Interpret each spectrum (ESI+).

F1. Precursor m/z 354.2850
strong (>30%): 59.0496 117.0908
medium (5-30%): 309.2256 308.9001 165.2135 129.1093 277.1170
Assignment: Likely formula C17H36O6 ([M+NH4]+, ion C17H40NO6+). Class: Organooxygen compounds. Eluted at 3.4 min.
Peak formulas, by exact mass: 309.2256 C15H33O6+ (C2H7N lost) | 117.0908 C6H13O2+ | 59.0496 C3H7O+
Ranked candidates for C17H36O6 [M+NH4]+: CCOCC(C)OCC(C)OCC(C)OCC(C)OCC(C)O: 0.46 | CCOC(C)COC(C)COC(C)COC(C)COC(C)CO: 0.29 | none of these: 0.25

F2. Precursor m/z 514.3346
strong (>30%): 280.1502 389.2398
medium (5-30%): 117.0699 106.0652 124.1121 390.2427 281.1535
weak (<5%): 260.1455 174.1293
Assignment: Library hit: Maraviroc; C29H41F2N5O; [M+H]+; Cc1nnc(C(C)C)n1C1CC2CCC(C1)N2CCC(NC(=O)C1CCC(F)(F)CC1)c1ccccc1. Class: Alkaloids and derivatives > Tropane alkaloids. Eluted at 3.5 min.
Peak formulas, by exact mass: 260.1455 C16H19FNO+ | 124.1121 C8H14N+ | 117.0699 C9H9+

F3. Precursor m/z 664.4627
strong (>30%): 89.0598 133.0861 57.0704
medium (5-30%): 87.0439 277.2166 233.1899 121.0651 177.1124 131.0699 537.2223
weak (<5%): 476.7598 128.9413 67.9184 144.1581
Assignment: Likely formula C34H62O11 ([M+NH4]+, ion C34H66NO11+). Eluted at 6.3 min.
Peak formulas, by exact mass: 277.2166 C18H29O2+ | 233.1899 C16H25O+ | 177.1124 C8H17O4+ | 133.0861 C6H13O3+ | 131.0699 C6H11O3+ | 121.0651 C8H9O+ | 89.0598 C4H9O2+ | 87.0439 C4H7O2+ | 57.0704 C4H9+
Ranked candidates for C34H62O11 [M+NH4]+: Oxtoxynol-10, CC(C)(C)CC(C)(C)c1ccc(OCCOCCOCCOCCOCCOCCOCCOCCOCCOCCO)cc1: 0.48 | CCCCCCCCc1ccc(OCCOCCOCCOCCOCCOCCOCCOCCOCCOCCO)cc1: 0.10 | none of these: 0.42

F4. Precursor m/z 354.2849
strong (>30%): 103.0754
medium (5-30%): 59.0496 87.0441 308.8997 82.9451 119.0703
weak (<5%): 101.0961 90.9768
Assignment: Likely formula C17H36O6 ([M+NH4]+, ion C17H40NO6+). Class: Organooxygen compounds. Eluted at 5.6 min.
Peak formulas, by exact mass: 119.0703 C5H11O3+ | 103.0754 C5H11O2+ | 101.0961 C6H13O+ | 87.0441 C4H7O2+ | 59.0496 C3H7O+
Ranked candidates for C17H36O6 [M+NH4]+: CCCCOCCOCCOCOCCOCCOCCCC: 0.32 | none of these: 0.68

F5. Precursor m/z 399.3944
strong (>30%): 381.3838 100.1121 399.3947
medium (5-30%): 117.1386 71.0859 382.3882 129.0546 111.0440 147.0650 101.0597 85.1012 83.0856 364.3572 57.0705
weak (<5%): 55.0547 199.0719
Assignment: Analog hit: 3-hydroxyoctadecanoyl amylamine | CCCCCCCCCCCCCCCC(O)CC(=O)NCCCCC | [M+H]+ | delta +29.0265 | +CH3N. Likely C24H50N2O2, observed as [M+H]+. Treat the relationship as a lead only. Eluted at 5.4 min.
Peak formulas, by exact mass: 399.3947 C24H51N2O2+ (precursor) | 381.3838 C24H49N2O+ (H2O lost) | 117.1386 C6H17N2+ | 100.1121 C6H14N+ | 85.1012 C6H13+ | 83.0856 C6H11+ | 71.0859 C5H11+ | 57.0705 C4H9+ | 55.0547 C4H7+

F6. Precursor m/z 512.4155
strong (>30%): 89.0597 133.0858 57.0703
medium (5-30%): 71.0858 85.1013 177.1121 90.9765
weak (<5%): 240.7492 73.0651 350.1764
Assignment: Likely formula C26H54O8 ([M+NH4]+, ion C26H58NO8+). Class: Organooxygen compounds. Eluted at 7.0 min.
Peak formulas, by exact mass: 177.1121 C8H17O4+ | 133.0858 C6H13O3+ | 89.0597 C4H9O2+ | 85.1013 C6H13+ | 71.0858 C5H11+ | 57.0703 C4H9+
Ranked candidates for C26H54O8 [M+NH4]+: Dodecylheptaglycol, CCCCCCCCCCCCOCCOCCOCCOCCOCCOCCOCCO: 0.53 | none of these: 0.47

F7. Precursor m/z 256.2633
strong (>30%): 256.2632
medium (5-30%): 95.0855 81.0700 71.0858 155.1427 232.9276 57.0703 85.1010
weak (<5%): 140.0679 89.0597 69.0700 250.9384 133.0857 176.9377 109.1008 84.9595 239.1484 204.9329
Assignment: Ion formula C16H34NO+; adduct and structure open. Eluted at 5.2 min.
Peak formulas, by exact mass: 256.2632 C16H34NO+ (precursor) | 155.1427 C10H19O+ | 109.1008 C8H13+ | 95.0855 C7H11+ | 85.1010 C6H13+ | 81.0700 C6H9+ | 71.0858 C5H11+ | 69.0700 C5H9+ | 57.0703 C4H9+

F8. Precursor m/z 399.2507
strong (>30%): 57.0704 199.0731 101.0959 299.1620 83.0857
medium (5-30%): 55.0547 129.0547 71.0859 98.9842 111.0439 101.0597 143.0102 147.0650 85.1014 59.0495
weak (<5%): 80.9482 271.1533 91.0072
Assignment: Ion formula C18H40O7P+; adduct and structure open. Eluted at 6.4 min.
Peak formulas, by exact mass: 299.1620 C12H28O6P+ | 199.0731 C6H16O5P+ | 147.0650 C6H11O4+ | 143.0102 C2H8O5P+ | 129.0547 C6H9O3+ | 111.0439 C6H7O2+ | 101.0959 C6H13O+ | 101.0597 C5H9O2+ | 98.9842 H4O4P+ | 85.1014 C6H13+ | 83.0857 C6H11+ | 71.0859 C5H11+ | 59.0495 C3H7O+ | 57.0704 C4H9+ | 55.0547 C4H7+

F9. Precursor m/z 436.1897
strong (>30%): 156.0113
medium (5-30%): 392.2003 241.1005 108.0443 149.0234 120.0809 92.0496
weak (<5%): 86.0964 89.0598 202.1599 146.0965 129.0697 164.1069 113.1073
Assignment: Likely formula C21H29N3O5S ([M+H]+, ion C21H30N3O5S+). Class: Benzene and substituted derivatives. Eluted at 5.0 min.
Peak formulas, by exact mass: 392.2003 C20H30N3O3S+ (CO2 lost) | 156.0113 C6H6NO2S+ | 149.0234 C8H5O3+ | 120.0809 C8H10N+ | 108.0443 C6H6NO+ | 92.0496 C6H6N+ | 86.0964 C5H12N+
Ranked candidates for C21H29N3O5S [M+H]+: CC(C)CN(CC(O)C(Cc1ccccc1)NC(=O)O)S(=O)(=O)c1ccc(N)cc1: 0.61 | none of these: 0.39

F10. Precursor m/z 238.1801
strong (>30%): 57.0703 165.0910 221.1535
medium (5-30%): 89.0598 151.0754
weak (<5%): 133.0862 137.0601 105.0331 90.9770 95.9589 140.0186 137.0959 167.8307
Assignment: Ion formula C14H24NO2+; adduct and structure open. Eluted at 6.0 min.
Peak formulas, by exact mass: 221.1535 C14H21O2+ (NH3 lost) | 165.0910 C10H13O2+ (C4H11N lost) | 151.0754 C9H11O2+ (C5H13N lost) | 137.0601 C8H9O2+ | 57.0703 C4H9+

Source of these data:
MS platform: Q Exactive
Run type: blank
Method: C18 RP UHPLC positive, Q Exactive
Dataset: Neurogerm Core buffer-stored samples.
MassIVE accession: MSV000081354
